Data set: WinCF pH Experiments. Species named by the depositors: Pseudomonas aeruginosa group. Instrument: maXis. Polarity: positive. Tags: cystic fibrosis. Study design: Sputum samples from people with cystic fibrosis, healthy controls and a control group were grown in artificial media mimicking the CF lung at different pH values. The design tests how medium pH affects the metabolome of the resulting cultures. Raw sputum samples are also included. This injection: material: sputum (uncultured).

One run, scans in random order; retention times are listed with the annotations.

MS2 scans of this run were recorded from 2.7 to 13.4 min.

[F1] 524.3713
	184.0733;100
	341.3042;62 "C21H41O3+"
	522.5995;34
	185.0748;31
	104.1072;25 "C5H14NO+"
	301.1460;24
	293.2134;22
	98.9830;20 "H4O4P+"
	342.2993;19 "C20H40NO3+"
	247.1314;17 "C15H19O3+"
	507.3707;16
	522.2606;15
	242.0609;15
	137.1324;15 "C10H17+"
	195.0007;15
	237.1103;15 "C13H17O4+"
	89.0597;14
	257.1431;13
	87.1027;13
	181.0633;13 "C6H14O4P+"
	260.1418;12
	321.2436;12
	521.3524;12
	135.0800;12 "C9H11O+"
	235.1005;12
	142.9472;11
	176.0801;11
	387.1640;11
Which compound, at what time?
Fragments are those of a lysophosphatidylcholine. Mass fits LPC 18:0, C26H54NO7P, as [M+H]+. It comes off at 434 s.

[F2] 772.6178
	184.0747;100
	772.6213;15 "C44H87NO7P+ (precursor)"
	631.5588;10
	123.1170;10 "C9H15+"
	632.5627;10 "C40H74NO4+"
	377.2679;9 "C23H37O4+"
	227.1495;9
	768.5466;8
	120.9692;8 "C2H2O4P+"
	202.0527;8
	159.0935;8
	234.1715;8
	125.0011;7
	185.0763;7
	475.3250;7
	253.2529;7 "C17H33O+"
	120.0810;7 "C8H10N+"
	168.9266;7
	303.2278;7
	311.2134;7
	346.2435;7
	432.7842;7
	517.2388;7
	347.2477;7
	350.1829;7
	445.2331;7
	634.7159;7
	84.9620;7
Identity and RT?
ether phosphatidylcholine; PC O-36:2; C44H86NO7P; [M+H]+. Sum composition; the individual chains are not resolved. It comes off at 464 s.

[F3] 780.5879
	184.0739;100
	361.2762;55 "C26H35N+•"
	337.2741;45 "C21H37O3+"
	339.2848;26
	641.5788;19
	393.2969;19 "C24H41O4+"
	362.2822;18
	639.5768;17
	133.1017;15 "C10H13+"
	446.3477;15
	203.1764;15
	389.3050;15 "C25H41O3+"
	522.6017;14
	408.3565;13
	129.0557;12
	420.3301;12
	361.3542;11
	181.1678;11
	362.9792;11
	97.0642;11 "C6H9O+"
	301.1377;10
	280.9926;10
	389.3537;10
	299.2537;10
	330.2780;10 "C22H36NO+"
	341.3080;10
	375.2957;10
	467.5569;10
Annotation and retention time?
Best ion formula, uncertain: C45H83NO7P+. Likely class: Glycerophospholipids. (p = 0.57). It comes off at 539 s.

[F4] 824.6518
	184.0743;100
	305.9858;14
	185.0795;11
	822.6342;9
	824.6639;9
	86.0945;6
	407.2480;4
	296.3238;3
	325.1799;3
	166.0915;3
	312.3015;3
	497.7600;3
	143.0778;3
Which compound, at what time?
ether phosphatidylcholine; PC O-40:4; C48H90NO7P; [M+H]+. Only the total of carbons and double bonds is known. It comes off at 567 s.

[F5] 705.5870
	184.0741;100
	339.2880;40 "C21H39O3+"
	340.2938;11
	564.5377;10
	319.2558;8
	185.0776;7
	565.5318;7 "C35H69N2O3+"
	391.2873;7
	705.5928;7 "C39H82N2O6P+ (precursor)"
	104.1148;7
	341.3347;7
	377.2980;6
	561.5154;6
	97.0642;6 "C6H9O+"
	286.3056;6
	364.2763;6
	257.9791;5
	392.2993;5
	377.2674;5
	506.3613;5 "C26H53NO6P+"
	172.1405;5
	347.2657;5
	476.2926;5
	163.1764;5
	313.2748;5
	99.1215;5
	149.0259;5
	307.3021;5
Annotation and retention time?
sphingomyelin; SM 34:0;O2; C39H81N2O6P; [M+H]+. Sum composition; the individual chains are not resolved. It comes off at 519 s.

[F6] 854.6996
	184.0745;100
	854.7018;19 "C50H97NO7P+ (precursor)"
	366.1403;8
	852.6751;7
	204.0868;7
	256.9648;5
	282.2936;5
	808.0084;5
	98.9850;4 "H4O4P+"
	850.6644;4
	138.0605;4
	186.1107;4
	348.2480;4
	570.4080;4
	307.2289;4
	305.9828;4
	483.1586;4
	185.0767;4
	378.1353;4
	63.9891;4
	126.0525;4
	355.3094;4
	339.2921;4
	603.7195;4
	756.5812;4
	86.8636;3
	120.9694;3
	169.0638;3
Identity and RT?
[M+H]+ of PC O-42:3, C50H96NO7P (rule-based lipid annotation). It comes off at 499 s.

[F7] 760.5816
	184.0746;100
	760.5772;23 "C42H83NO8P+ (precursor)"
	339.2867;19 "C21H39O3+"
	617.5793;11
	313.2729;9 "C19H37O3+"
	185.0772;9
	340.2870;9
	647.4462;8
	135.1145;8
	137.1346;7
	124.9967;7
	316.2870;7
	86.0963;7 "C5H12N+"
	265.2503;6
	282.2898;6
	419.3387;6
	367.3279;6
	91.0308;6
	109.1060;6
	121.1048;6
	235.0697;6
	575.5137;6 "C34H72O4P+"
	337.2780;6
	618.6072;6
	139.1134;6
	511.2748;6
	647.4767;6 "C39H68O5P+"
	300.2960;6
Identity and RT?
Lipid: PC 34:1 (C42H82NO8P, [M+H]+). Only the total of carbons and double bonds is known. It comes off at 612 s.

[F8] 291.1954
	249.1837;100 "C16H25O2+ (loss of C2H2O)"
	233.1535;90 "C15H21O2+ (loss of C3H6O)"
	250.1917;18 "C16H26O2+•"
	203.1049;15
	217.1593;11 "C15H21O+ (loss of C3H6O2)"
	219.1390;11 "C14H19O2+ (loss of C4H8O)"
	175.0774;10
	162.0982;9
	217.1201;8
	218.1301;7
	234.1577;6
	131.0839;6
	161.0954;6 "C11H13O+"
	105.0731;6
	147.0802;6 "C10H11O+"
	191.1070;5 "C12H15O2+"
	132.0947;5
	199.8715;5
	107.0477;5
	159.0758;5
	189.0889;5
	150.0685;5
	173.0939;4
	148.1242;4
	216.0534;4
	123.0816;4
	192.8937;4
	201.1318;4
Which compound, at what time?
Ion formula C18H27O3+; adduct and structure open. (p = 1.00). It comes off at 403 s.
Candidates, with the chance of each: COC(=O)CC(O)c1cc(C(C)(C)C)c(O)c(C(C)(C)C)c1 as [M+H-H2O]+ 0.08; 1-(3,5-ditert-butyl-4-hydroxyphenyl)butane-1,3-dione, CC(=O)CC(=O)c1cc(C(C)(C)C)c(O)c(C(C)(C)C)c1 as [M+H]+ 0.05; none of these 0.87

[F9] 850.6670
	184.0742;100
	185.0763;15
	850.6600;11 "C50H93NO7P+ (precursor)"
	848.6470;6
	181.0500;5 "C9H9O4+"
	297.3345;5
	185.1006;5
	847.6146;5
	186.0841;5
	551.5126;5
	161.0731;5
	366.1446;5 "C18H25NO5P+"
	438.5089;4
	348.1591;4
	756.5539;4
	86.0983;4
	98.9811;4
	170.9299;4
	520.5134;4
	553.3700;4
	575.5049;4
	125.0026;4
	138.0979;4
	510.3009;4
	790.5366;4
	322.0906;4
	405.3013;3
	453.2854;3
Identity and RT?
Lipid: PC O-42:5 (C50H92NO7P, [M+H]+). It comes off at 576 s.

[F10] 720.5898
	184.0729;100
	185.0783;14
	177.1102;14
	132.1023;10 "C6H14NO2+"
	307.3157;10
	311.8099;10
	399.2487;9 "C18H40O7P+"
	415.1769;8
	439.1305;8
	292.7282;8
	221.1321;8 "C17H17+"
	393.2643;8
	53.9387;8
	662.4056;8
	183.9932;8
	375.2837;8
	466.2548;8
	337.2310;7
	349.1013;7
	90.0756;7
	103.1232;7
	307.1659;7 "C14H28O5P+"
	354.1895;7
	394.3032;7
	604.3197;7
	221.1735;7 "C11H25O4+"
	391.2893;7
	579.2050;7
Annotation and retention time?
[M+H]+ of PC O-32:0, C40H82NO7P (rule-based lipid annotation). Sum composition; the individual chains are not resolved. It comes off at 486 s.

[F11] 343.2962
	240.2322;100 "C15H30NO+"
	241.2339;19
	183.1785;10
	109.1067;9
	133.0637;8 "C9H9O+"
	242.2371;8
	130.0699;7
	171.1169;7 "C13H15+"
	195.1561;6
	240.2737;6
	138.9799;6
	149.0331;6
	169.1360;6
	140.0694;6
	79.0512;5
	206.0652;5
	331.2227;5
	163.1153;4
	83.0834;4
	302.2215;4
	105.0662;4 "C3H9N2O2+"
	81.0682;4
	192.0555;4
	269.1181;4
	95.0845;4
	249.8135;4
	256.1272;4
	242.8872;4
Annotation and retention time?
Ion formula C19H39N2O3+; adduct and structure open. Likely class: Carboxylic acids and derivatives. (p = 0.99). It comes off at 329 s.

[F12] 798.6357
	184.0739;100
	185.0757;21
	798.6394;11 "C46H89NO7P+ (precursor)"
	795.6215;7
	391.2895;5
	339.2809;5
	539.5363;5 "C35H71O3+"
	274.1009;5
	186.0809;5
	262.2524;5 "C18H32N+"
	183.1475;5
	366.1419;5
	264.2450;4
	222.1710;4 "C10H24NO4+"
	373.2533;4 "C27H33O+"
	657.6360;4
	658.2253;4
	125.0063;4
	157.0866;4 "C8H13O3+"
	796.5916;4
	168.0646;4
	579.9756;4
	250.2284;4
	163.1610;4
	230.0831;4
	256.0826;4
	411.3744;4
	417.3427;4
Annotation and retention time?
ether phosphatidylcholine; PC O-38:3; C46H88NO7P; [M+H]+. Sum composition; the individual chains are not resolved. It comes off at 540 s.

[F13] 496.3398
	184.0741;100
	104.1065;15 "C5H14NO+"
	125.0013;12
	86.0963;10 "C5H12N+"
	313.2701;9
	496.3408;8 "C24H51NO7P+ (precursor)"
	185.0762;8
	196.1041;7
	86.1184;6
	149.0815;6 "C6H13O4+"
	437.2020;6
	229.2004;6
	368.8039;6
	316.3296;5
	251.1977;5
	137.1346;5
	270.1102;5 "C9H21NO6P+"
	210.1831;5
	258.1224;5
	327.2838;5
	164.9381;5
	238.2286;5
	339.2917;5
	107.0827;4
	240.2610;4
	214.2488;4
	295.1411;4
	360.1740;4
What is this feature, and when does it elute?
Fragments are those of a lysophosphatidylcholine. Mass fits LPC 16:0, C24H50NO7P, as [M+H]+. Branching and the place of the chain on the backbone are not determined. It comes off at 389 s.

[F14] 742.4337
	310.2106;100
	211.1434;90 "C11H19N2O2+"
	425.2363;64
	524.3065;56
	528.3396;56
	312.1583;52
	423.2939;30
	282.2177;30 "C15H28N3O2+"
	183.1507;29
	637.3921;27 "C31H53N6O8+"
	638.3943;21 "C28H56N5O11+"
	538.3144;21
	311.2159;20
	318.1998;19
	397.2442;19
	525.3062;19 "C28H45O9+"
	213.1598;18 "C11H21N2O2+"
	496.3076;14 "C19H42N7O8+"
	187.1060;14
	212.1487;12
	742.4332;12 "C34H60N7O11+ (precursor)"
	526.3146;12
	426.2404;11
	407.2328;10 "C25H31N2O3+"
	609.3950;10
	506.3070;10
	379.2393;10
	530.3405;9
Which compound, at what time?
Ion C34H60N7O11+, likely [M+H]+ of C34H59N7O11; structure open. (p = 0.93). It comes off at 230 s.

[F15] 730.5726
	339.2924;100 "C24H37N+•"
	184.0749;68
	340.2931;31
	591.5494;17
	322.2398;17
	589.5501;15
	183.9337;15
	121.0764;15
	265.2836;13
	339.1487;12
	125.1367;12
	635.3970;12
	151.1517;12
	417.3058;12
	337.2755;11
	390.2321;11
	429.2597;11
	295.3253;11
	389.2274;11
	339.2220;11
	373.2303;11
	251.1346;10
	421.2441;10
	329.2393;10
	142.9494;10
	311.3045;10
	393.2664;10
	511.1220;10
Identity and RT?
Best ion formula, uncertain: C41H81NO7P+. Likely class: Glycerophospholipids. (p = 0.79). It comes off at 465 s.

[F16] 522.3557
	184.0735;100
	185.0787;17
	86.0979;16
	105.1104;15
	247.2491;10
	155.0131;9
	339.2944;9
	93.0754;8
	146.1592;7
	102.1103;7
	222.9686;7
	331.0020;7
	313.1874;7
	253.0790;7
	259.9044;7
	163.9363;7
	84.0884;6
	104.1079;6 "C5H14NO+"
	173.0753;6
	461.2122;6
	233.1537;6 "C15H21O2+"
	503.1987;6
	124.9995;6 "C2H6O4P+"
	239.1131;6
	111.0875;6
	352.2766;6
	292.8676;6
	363.7025;6
What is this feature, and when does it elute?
Level 3: LPC 18:1 | C26H52NO7P | [M+H]+. It comes off at 400 s.
